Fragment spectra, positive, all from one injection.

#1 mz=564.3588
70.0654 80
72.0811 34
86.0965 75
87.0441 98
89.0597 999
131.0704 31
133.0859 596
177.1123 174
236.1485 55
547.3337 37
The ion is C24H54NO13+. Class: Organooxygen compounds. Retention time: 2.1 min.
Annotated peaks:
87.0441 C4H7O2+
89.0597 C4H9O2+
133.0859 C6H13O3+
177.1123 C8H17O4+
236.1485 C10H22NO5+

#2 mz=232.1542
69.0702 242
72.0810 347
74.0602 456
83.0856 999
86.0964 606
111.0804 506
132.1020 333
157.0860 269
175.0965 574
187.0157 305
The ion is C11H22NO4+. Retention time: 1.9 min.
Annotated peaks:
69.0702 C5H9+
83.0856 C6H11+
111.0804 C7H11O+
157.0860 C8H13O3+ loss of C3H9NO
175.0965 C8H15O4+ loss of C3H7N

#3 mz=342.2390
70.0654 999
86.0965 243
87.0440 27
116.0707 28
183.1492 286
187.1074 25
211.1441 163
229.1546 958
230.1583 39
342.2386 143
[M+H]+ of diprotin A (C17H31N3O4); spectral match. CCC(C)C(N)C(=O)N1CCCC1C(=O)NC(C(=O)O)C(C)CC Stereochemistry is not determined. (Carboxylic acids and derivatives). Retention time: 2.0 min.
Annotated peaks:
70.0654 C4H8N+
86.0965 C5H12N+
116.0707 C5H10NO2+
183.1492 C10H19N2O+
211.1441 C11H19N2O2+
229.1546 C11H21N2O3+
342.2386 C17H32N3O4+ (precursor)

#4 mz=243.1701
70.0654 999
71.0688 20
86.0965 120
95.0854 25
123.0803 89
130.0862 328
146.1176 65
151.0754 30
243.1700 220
Likely formula C12H22N2O3 ([M+H]+, ion C12H23N2O3+). Class: Carboxylic acids and derivatives. Retention time: 1.8 min.
Annotated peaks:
70.0654 C4H8N+
86.0965 C5H12N+
123.0803 C8H11O+
130.0862 C6H12NO2+
146.1176 C7H16NO2+ loss of C5H7NO
243.1700 C12H23N2O3+ (precursor)

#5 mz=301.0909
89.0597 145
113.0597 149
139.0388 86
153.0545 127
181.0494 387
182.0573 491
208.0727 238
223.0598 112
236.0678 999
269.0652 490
Tentative composition C13H17O8+. Retention time: 2.5 min.
Annotated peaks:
89.0597 C4H9O2+
113.0597 C6H9O2+
139.0388 C7H7O3+
153.0545 C8H9O3+
181.0494 C9H9O4+
182.0573 C9H10O4+•
208.0727 C11H12O4+•
223.0598 C11H11O5+ loss of C2H6O3
236.0678 C12H12O5+•
269.0652 C12H13O7+ loss of CH4O
Structure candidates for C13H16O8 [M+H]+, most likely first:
COC(=O)C1=COC(=O)C2C1C(OC(C)=O)C(O)C2(C)O, p=12%
not listed, p=88%

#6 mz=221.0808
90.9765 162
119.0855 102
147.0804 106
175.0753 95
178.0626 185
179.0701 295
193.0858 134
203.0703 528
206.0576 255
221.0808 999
The ion is C12H13O4+. Retention time: 2.3 min.
Annotated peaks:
119.0855 C9H11+
147.0804 C10H11O+ loss of C2H2O3
175.0753 C11H11O2+ loss of CH2O2
178.0626 C10H10O3+•
179.0701 C10H11O3+ loss of C2H2O
193.0858 C11H13O3+ loss of CO
203.0703 C12H11O3+ loss of H2O
206.0576 C11H10O4+•
221.0808 C12H13O4+ (precursor)

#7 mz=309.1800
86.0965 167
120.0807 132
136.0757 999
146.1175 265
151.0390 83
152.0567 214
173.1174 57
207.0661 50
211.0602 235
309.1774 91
Likely formula C16H24N2O4 ([M+H]+, ion C16H25N2O4+). Class: Carboxylic acids and derivatives. Retention time: 2.1 min.
Annotated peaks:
86.0965 C5H12N+
120.0807 C8H10N+
136.0757 C8H10NO+
146.1175 C7H16NO2+
151.0390 C8H7O3+
173.1174 C9H17O3+
207.0661 C11H11O4+
309.1774 C16H25N2O4+ (precursor)
Structure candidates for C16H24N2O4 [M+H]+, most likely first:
COC(=O)C(CC(C)C)NC(=O)C(N)Cc1ccc(O)cc1 (in silico), p=21%
not listed, p=79%

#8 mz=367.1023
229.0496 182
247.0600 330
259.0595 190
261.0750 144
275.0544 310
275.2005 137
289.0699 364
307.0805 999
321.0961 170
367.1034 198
Likely formula C17H18O9 ([M+H]+, ion C17H19O9+). Retention time: 2.4 min.
Annotated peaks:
229.0496 C13H9O4+
247.0600 C13H11O5+
259.0595 C14H11O5+
261.0750 C14H13O5+
275.0544 C14H11O6+ loss of C3H8O3
289.0699 C15H13O6+ loss of C2H6O3
307.0805 C15H15O7+ loss of C2H4O2
321.0961 C16H17O7+ loss of CH2O2
367.1034 C17H19O9+ (precursor)

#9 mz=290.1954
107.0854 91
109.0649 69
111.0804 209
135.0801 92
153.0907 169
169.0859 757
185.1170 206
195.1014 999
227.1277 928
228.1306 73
Likely formula C14H24O5 ([M+NH4]+, ion C14H28NO5+). Retention time: 2.4 min.
Annotated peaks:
107.0854 C8H11+
109.0649 C7H9O+
111.0804 C7H11O+
135.0801 C9H11O+
153.0907 C9H13O2+
185.1170 C10H17O3+
195.1014 C11H15O3+ loss of C3H13NO2
227.1277 C12H19O4+ loss of C2H9NO

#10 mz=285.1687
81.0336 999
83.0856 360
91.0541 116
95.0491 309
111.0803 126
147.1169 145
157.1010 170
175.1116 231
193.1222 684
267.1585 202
The ion is C15H25O5+. Retention time: 2.4 min.
Annotated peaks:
81.0336 C5H5O+
83.0856 C6H11+
91.0541 C7H7+
95.0491 C6H7O+
111.0803 C7H11O+
147.1169 C11H15+
157.1010 C12H13+
175.1116 C12H15O+
193.1222 C12H17O2+ loss of C3H8O3
267.1585 C15H23O4+ loss of H2O

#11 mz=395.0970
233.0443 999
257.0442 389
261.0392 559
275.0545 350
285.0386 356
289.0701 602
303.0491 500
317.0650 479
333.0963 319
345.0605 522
The ion is C18H19O10+. Retention time: 2.3 min.
Annotated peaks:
233.0443 C12H9O5+
257.0442 C14H9O5+
261.0392 C13H9O6+
275.0545 C14H11O6+
285.0386 C15H9O6+
289.0701 C15H13O6+
303.0491 C15H11O7+ loss of C3H8O3
317.0650 C16H13O7+ loss of C2H6O3
333.0963 C17H17O7+ loss of CH2O3
345.0605 C17H13O8+ loss of CH6O2

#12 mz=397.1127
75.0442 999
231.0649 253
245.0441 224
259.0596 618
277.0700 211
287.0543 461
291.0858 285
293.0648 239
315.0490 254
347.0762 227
Likely formula C18H20O10 ([M+H]+, ion C18H21O10+). Retention time: 2.1 min.
Annotated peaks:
75.0442 C3H7O2+
231.0649 C13H11O4+
245.0441 C13H9O5+
259.0596 C14H11O5+
277.0700 C14H13O6+
287.0543 C15H11O6+
291.0858 C15H15O6+
293.0648 C14H13O7+
315.0490 C16H11O7+ loss of C2H10O3
347.0762 C17H15O8+ loss of CH6O2

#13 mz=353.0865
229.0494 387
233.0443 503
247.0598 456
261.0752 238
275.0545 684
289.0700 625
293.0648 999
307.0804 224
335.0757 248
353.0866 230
The ion is C16H17O9+. Retention time: 2.1 min.
Annotated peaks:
229.0494 C13H9O4+
233.0443 C12H9O5+
247.0598 C13H11O5+
261.0752 C14H13O5+ loss of C2H4O4
275.0545 C14H11O6+ loss of C2H6O3
289.0700 C15H13O6+ loss of CH2O2 + H2O
293.0648 C14H13O7+ loss of C2H4O2
307.0804 C15H15O7+ loss of CH2O2
335.0757 C16H15O8+ loss of H2O
353.0866 C16H17O9+ (precursor)

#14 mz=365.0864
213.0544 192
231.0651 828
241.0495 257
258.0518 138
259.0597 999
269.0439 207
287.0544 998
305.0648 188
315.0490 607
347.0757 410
Likely formula C17H16O9 ([M+H]+, ion C17H17O9+). Retention time: 2.4 min.
Annotated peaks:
213.0544 C13H9O3+
231.0651 C13H11O4+
241.0495 C14H9O4+
258.0518 C14H10O5+•
259.0597 C14H11O5+
269.0439 C15H9O5+ loss of C2H8O4
287.0544 C15H11O6+ loss of C2H6O3
305.0648 C15H13O7+ loss of C2H4O2
315.0490 C16H11O7+ loss of CH6O2
347.0757 C17H15O8+ loss of H2O

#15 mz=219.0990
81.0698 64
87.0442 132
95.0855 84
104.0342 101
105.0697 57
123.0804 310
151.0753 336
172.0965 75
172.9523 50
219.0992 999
The ion is C11H16NaO3+. Another ion of the same compound would help confirm this. Retention time: 2.2 min.
Annotated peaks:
81.0698 C6H9+
87.0442 C4H7O2+
95.0855 C7H11+
105.0697 C8H9+
123.0804 C8H11O+ loss of C3H5NaO2
151.0753 C9H11O2+ loss of C2H5NaO
219.0992 C11H16NaO3+ (precursor)

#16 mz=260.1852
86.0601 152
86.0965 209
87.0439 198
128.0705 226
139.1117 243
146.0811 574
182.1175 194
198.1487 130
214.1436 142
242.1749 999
The ion is C13H26NO4+. Retention time: 2.0 min.
Annotated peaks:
86.0601 C4H8NO+
86.0965 C5H12N+
87.0439 C4H7O2+
128.0705 C6H10NO2+
139.1117 C9H15O+
146.0811 C6H12NO3+
182.1175 C10H16NO2+ loss of C3H10O2
198.1487 C11H20NO2+ loss of C2H6O2
214.1436 C11H20NO3+ loss of C2H6O
242.1749 C13H24NO3+ loss of H2O

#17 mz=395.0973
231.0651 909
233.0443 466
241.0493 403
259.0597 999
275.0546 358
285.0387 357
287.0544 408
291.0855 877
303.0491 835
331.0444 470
Likely formula C18H18O10 ([M+H]+, ion C18H19O10+). Retention time: 1.9 min.
Annotated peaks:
231.0651 C13H11O4+
233.0443 C12H9O5+
241.0493 C14H9O4+
259.0597 C14H11O5+
275.0546 C14H11O6+
285.0387 C15H9O6+
287.0544 C15H11O6+
291.0855 C15H15O6+
303.0491 C15H11O7+ loss of C3H8O3
331.0444 C16H11O8+ loss of C2H8O2

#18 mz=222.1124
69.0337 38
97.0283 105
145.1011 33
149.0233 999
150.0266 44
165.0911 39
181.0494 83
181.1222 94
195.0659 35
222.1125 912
The ion is C12H16NO3+. Class: Benzene and substituted derivatives. Retention time: 2.4 min.
Annotated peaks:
97.0283 C5H5O2+
149.0233 C8H5O3+ loss of C4H11N
222.1125 C12H16NO3+ (precursor)

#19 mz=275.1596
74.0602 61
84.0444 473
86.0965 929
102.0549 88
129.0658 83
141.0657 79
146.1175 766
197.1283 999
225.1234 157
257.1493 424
Likely formula C12H22N2O5 ([M+H]+, ion C12H23N2O5+). Class: Carboxylic acids and derivatives. Retention time: 1.7 min.
Annotated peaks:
74.0602 C3H8NO+
84.0444 C4H6NO+
86.0965 C5H12N+
102.0549 C4H8NO2+
129.0658 C5H9N2O2+
141.0657 C6H9N2O2+
146.1175 C7H16NO2+
197.1283 C10H17N2O2+ loss of C2H6O3
225.1234 C11H17N2O3+ loss of CH6O2
257.1493 C12H21N2O4+ loss of H2O
Structure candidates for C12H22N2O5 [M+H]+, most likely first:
COC(=O)C(CC(C)C)NC(=O)C(N)CCC(=O)O (in silico), p=18%
not listed, p=82%

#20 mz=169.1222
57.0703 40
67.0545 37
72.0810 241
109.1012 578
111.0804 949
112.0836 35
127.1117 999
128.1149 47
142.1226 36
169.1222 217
The ion is C10H17O2+. Retention time: 2.1 min.
Annotated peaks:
109.1012 C8H13+ loss of C2H4O2
111.0804 C7H11O+ loss of C3H6O
127.1117 C8H15O+ loss of C2H2O
169.1222 C10H17O2+ (precursor)

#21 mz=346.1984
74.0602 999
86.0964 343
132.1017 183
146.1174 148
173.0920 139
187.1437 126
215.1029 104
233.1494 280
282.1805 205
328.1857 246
Likely formula C15H27N3O6 ([M+H]+, ion C15H28N3O6+). Class: Carboxylic acids and derivatives. Retention time: 1.9 min.
Annotated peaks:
74.0602 C3H8NO+
86.0964 C5H12N+
132.1017 C6H14NO2+
146.1174 C7H16NO2+
173.0920 C7H13N2O3+
187.1437 C9H19N2O2+
215.1029 C9H15N2O4+
233.1494 C10H21N2O4+
282.1805 C14H24N3O3+ loss of CH2O2 + H2O
328.1857 C15H26N3O5+ loss of H2O

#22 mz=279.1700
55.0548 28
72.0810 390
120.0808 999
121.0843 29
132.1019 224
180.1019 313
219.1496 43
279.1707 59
Likely formula C15H22N2O3 ([M+H]+, ion C15H23N2O3+). Class: Carboxylic acids and derivatives. Retention time: 2.1 min.
Annotated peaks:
72.0810 C4H10N+
120.0808 C8H10N+
132.1019 C6H14NO2+
180.1019 C10H14NO2+ loss of C5H9NO
219.1496 C13H19N2O+ loss of C2H4O2
279.1707 C15H23N2O3+ (precursor)

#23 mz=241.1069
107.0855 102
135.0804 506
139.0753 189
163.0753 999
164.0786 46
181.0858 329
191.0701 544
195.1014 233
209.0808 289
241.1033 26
Likely formula C12H16O5 ([M+H]+, ion C12H17O5+). Retention time: 1.9 min.
Annotated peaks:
107.0855 C8H11+
135.0804 C9H11O+
139.0753 C8H11O2+
163.0753 C10H11O2+ loss of C2H6O3
181.0858 C10H13O3+ loss of C2H4O2
191.0701 C11H11O3+ loss of CH6O2
195.1014 C11H15O3+ loss of CH2O2
209.0808 C11H13O4+ loss of CH4O

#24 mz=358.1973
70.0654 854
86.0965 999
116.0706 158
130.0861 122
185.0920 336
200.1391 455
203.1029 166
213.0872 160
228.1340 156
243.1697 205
Likely formula C16H27N3O6 ([M+H]+, ion C16H28N3O6+). Class: Carboxylic acids and derivatives. Retention time: 1.9 min.
Annotated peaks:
70.0654 C4H8N+
86.0965 C5H12N+
116.0706 C5H10NO2+
130.0861 C6H12NO2+
185.0920 C8H13N2O3+
200.1391 C9H18N3O2+
203.1029 C8H15N2O4+
213.0872 C9H13N2O4+
228.1340 C10H18N3O3+
243.1697 C12H23N2O3+

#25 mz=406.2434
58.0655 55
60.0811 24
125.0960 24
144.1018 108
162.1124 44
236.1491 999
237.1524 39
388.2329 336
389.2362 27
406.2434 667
Likely formula C19H35NO8 ([M+H]+, ion C19H36NO8+). Class: Fatty Acyls. Retention time: 2.0 min.
Annotated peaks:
58.0655 C3H8N+
144.1018 C7H14NO2+
162.1124 C7H16NO3+
236.1491 C10H22NO5+
388.2329 C19H34NO7+ loss of H2O
406.2434 C19H36NO8+ (precursor)

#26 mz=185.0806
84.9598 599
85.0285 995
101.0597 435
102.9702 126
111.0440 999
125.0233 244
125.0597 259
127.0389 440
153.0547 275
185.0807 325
The ion is C9H13O4+. Retention time: 2.1 min.
Annotated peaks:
85.0285 C4H5O2+
101.0597 C5H9O2+ loss of C4H4O2
111.0440 C6H7O2+ loss of C3H6O2
125.0233 C6H5O3+ loss of C3H8O
125.0597 C7H9O2+ loss of C2H4O2
127.0389 C6H7O3+ loss of C3H6O
153.0547 C8H9O3+ loss of CH4O
185.0807 C9H13O4+ (precursor)

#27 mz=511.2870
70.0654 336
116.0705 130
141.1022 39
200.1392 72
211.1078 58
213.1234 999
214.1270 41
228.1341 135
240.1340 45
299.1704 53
Likely formula C23H38N6O7 ([M+H]+, ion C23H39N6O7+). Class: Polypeptides. Retention time: 1.8 min.
Annotated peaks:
70.0654 C4H8N+
116.0705 C5H10NO2+
200.1392 C9H18N3O2+
211.1078 C10H15N2O3+
213.1234 C10H17N2O3+
228.1341 C10H18N3O3+
240.1340 C11H18N3O3+
299.1704 C13H23N4O4+

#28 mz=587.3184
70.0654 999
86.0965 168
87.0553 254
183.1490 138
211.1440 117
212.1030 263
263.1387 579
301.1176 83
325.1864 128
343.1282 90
Likely formula C29H42N6O7 ([M+H]+, ion C29H43N6O7+). Class: Peptidomimetics. Retention time: 2.3 min.
Annotated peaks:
70.0654 C4H8N+
86.0965 C5H12N+
87.0553 C3H7N2O+
183.1490 C10H19N2O+
211.1440 C11H19N2O2+
212.1030 C9H14N3O3+
263.1387 C14H19N2O3+
301.1176 C16H17N2O4+
325.1864 C15H25N4O4+
343.1282 C18H19N2O5+

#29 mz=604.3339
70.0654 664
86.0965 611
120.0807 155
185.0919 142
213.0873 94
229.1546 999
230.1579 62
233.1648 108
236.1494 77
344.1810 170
Likely formula C30H45N5O8 ([M+H]+, ion C30H46N5O8+). Class: Polypeptides. Retention time: 2.4 min.
Annotated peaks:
70.0654 C4H8N+
86.0965 C5H12N+
120.0807 C8H10N+
185.0919 C8H13N2O3+
213.0873 C9H13N2O4+
229.1546 C11H21N2O3+
233.1648 C14H21N2O+
344.1810 C15H26N3O6+

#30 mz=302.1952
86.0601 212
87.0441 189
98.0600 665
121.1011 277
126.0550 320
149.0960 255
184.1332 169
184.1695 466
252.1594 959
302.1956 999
Likely formula C15H27NO5 ([M+H]+, ion C15H28NO5+). Class: Carboxylic acids and derivatives. Retention time: 2.2 min.
Annotated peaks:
86.0601 C4H8NO+
87.0441 C4H7O2+
98.0600 C5H8NO+
121.1011 C9H13+
126.0550 C6H8NO2+
149.0960 C10H13O+
184.1332 C10H18NO2+
184.1695 C11H22NO+
252.1594 C14H22NO3+ loss of CH6O2
302.1956 C15H28NO5+ (precursor)

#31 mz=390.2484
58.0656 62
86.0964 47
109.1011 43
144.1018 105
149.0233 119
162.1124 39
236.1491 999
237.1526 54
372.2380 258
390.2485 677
Formula only (level 4): C19H35NO7, [M+H]+. Retention time: 2.1 min.
Annotated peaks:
58.0656 C3H8N+
86.0964 C5H12N+
109.1011 C8H13+
144.1018 C7H14NO2+
149.0233 C8H5O3+
236.1491 C10H22NO5+
372.2380 C19H34NO6+ loss of H2O
390.2485 C19H36NO7+ (precursor)

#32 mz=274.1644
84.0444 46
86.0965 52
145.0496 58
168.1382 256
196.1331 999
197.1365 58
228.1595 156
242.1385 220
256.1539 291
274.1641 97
Likely formula C13H23NO5 ([M+H]+, ion C13H24NO5+). Class: Carboxylic acids and derivatives. Retention time: 2.1 min.
Annotated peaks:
84.0444 C4H6NO+
86.0965 C5H12N+
145.0496 C6H9O4+
168.1382 C10H18NO+
196.1331 C11H18NO2+ loss of C2H6O3
228.1595 C12H22NO3+ loss of CH2O2
242.1385 C12H20NO4+ loss of CH4O
256.1539 C13H22NO4+ loss of H2O
274.1641 C13H24NO5+ (precursor)

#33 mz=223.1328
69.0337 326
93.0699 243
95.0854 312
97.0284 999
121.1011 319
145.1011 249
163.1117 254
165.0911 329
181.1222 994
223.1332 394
The ion is C13H19O3+. Retention time: 2.4 min.
Annotated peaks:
69.0337 C4H5O+
93.0699 C7H9+
95.0854 C7H11+
97.0284 C5H5O2+
121.1011 C9H13+
145.1011 C11H13+ loss of C2H6O3
163.1117 C11H15O+ loss of C2H4O2
165.0911 C10H13O2+ loss of C3H6O
181.1222 C11H17O2+ loss of C2H2O
223.1332 C13H19O3+ (precursor)

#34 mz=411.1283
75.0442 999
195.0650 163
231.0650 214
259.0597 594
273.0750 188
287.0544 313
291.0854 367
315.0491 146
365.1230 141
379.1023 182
Likely formula C19H22O10 ([M+H]+, ion C19H23O10+). Retention time: 2.2 min.
Annotated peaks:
75.0442 C3H7O2+
195.0650 C10H11O4+
231.0650 C13H11O4+
259.0597 C14H11O5+
273.0750 C15H13O5+
291.0854 C15H15O6+
315.0491 C16H11O7+ loss of C3H12O3
365.1230 C18H21O8+ loss of CH2O2
379.1023 C18H19O9+ loss of CH4O

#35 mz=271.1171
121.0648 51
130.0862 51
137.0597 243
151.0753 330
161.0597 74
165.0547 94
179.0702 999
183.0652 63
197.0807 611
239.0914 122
Likely formula C13H18O6 ([M+H]+, ion C13H19O6+). Retention time: 2.5 min.
Annotated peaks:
121.0648 C8H9O+
137.0597 C8H9O2+
151.0753 C9H11O2+
161.0597 C10H9O2+
165.0547 C9H9O3+
179.0702 C10H11O3+ loss of C3H8O3
183.0652 C9H11O4+ loss of C4H8O2
197.0807 C10H13O4+ loss of C3H6O2
239.0914 C12H15O5+ loss of CH4O
Structure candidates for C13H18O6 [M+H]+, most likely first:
trimethyl hept-3-yne-1,1,7-tricarboxylate, COC(=O)CCCC#CCC(C(=O)OC)C(=O)OC, p=7%
CC=C1C(OC)OC=C(C(=O)OC)C1CC(=O)OC, p=6%
COC(=O)C12CC(=O)CC(CC(=O)C1)C2(OC)OC, p=4%
not listed, p=83%

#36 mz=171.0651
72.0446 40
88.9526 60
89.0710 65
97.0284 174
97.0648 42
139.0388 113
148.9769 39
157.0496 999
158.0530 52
Likely formula C8H10O4 ([M+H]+, ion C8H11O4+). Retention time: 1.8 min.
Annotated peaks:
97.0284 C5H5O2+ loss of C3H6O2
97.0648 C6H9O+ loss of C2H2O3
139.0388 C7H7O3+ loss of CH4O
157.0496 C7H9O4+ loss of CH2
Structure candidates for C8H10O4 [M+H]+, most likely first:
methyl 2,5-dimethyl-4-oxofuran-3-carboxylate, COC(=O)C1=C(C)OC(C)C1=O, p=35%
methyl 2-hydroxy-6-oxocyclohexene-1-carboxylate, COC(=O)C1=C(O)CCCC1=O, p=11%
methyl 3-ethyl-5-oxo-2H-furan-4-carboxylate, CCC1=C(C(=O)OC)C(=O)OC1, p=3%
not listed, p=51%

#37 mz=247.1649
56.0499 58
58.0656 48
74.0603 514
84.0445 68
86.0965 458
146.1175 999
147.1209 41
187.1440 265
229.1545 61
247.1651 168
Level 3: related to the [M+H]+ ion of Thr-Ile, CCC(C)C(NC(=O)C(N)C(C)O)C(=O)O, with +CH2 (+14.0157 Da). That gives C11H22N2O4 ([M+H]+). Probably one more CH2 (methylated form or homolog); the site is not known. The scaffold is a hypothesis. Retention time: 1.7 min.
Annotated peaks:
56.0499 C3H6N+
58.0656 C3H8N+
74.0603 C3H8NO+
84.0445 C4H6NO+
86.0965 C5H12N+
146.1175 C7H16NO2+
187.1440 C9H19N2O2+ loss of C2H4O2
229.1545 C11H21N2O3+ loss of H2O
247.1651 C11H23N2O4+ (precursor)

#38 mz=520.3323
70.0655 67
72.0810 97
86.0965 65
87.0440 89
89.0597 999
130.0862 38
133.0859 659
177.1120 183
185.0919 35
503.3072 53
The ion is C22H50NO12+. Class: Organooxygen compounds. Retention time: 2.0 min.
Annotated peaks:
87.0440 C4H7O2+
89.0597 C4H9O2+
133.0859 C6H13O3+
177.1120 C8H17O4+
503.3072 C22H47O12+ loss of NH3

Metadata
Source given for the study: environmental samples
Mass spectrometer: Q Exactive
Study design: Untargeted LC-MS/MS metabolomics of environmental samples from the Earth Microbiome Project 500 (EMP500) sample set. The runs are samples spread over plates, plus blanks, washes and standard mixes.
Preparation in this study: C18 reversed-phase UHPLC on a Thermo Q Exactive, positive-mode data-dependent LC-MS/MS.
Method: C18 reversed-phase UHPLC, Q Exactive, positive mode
Title: EMP 500 Metabolomics
MassIVE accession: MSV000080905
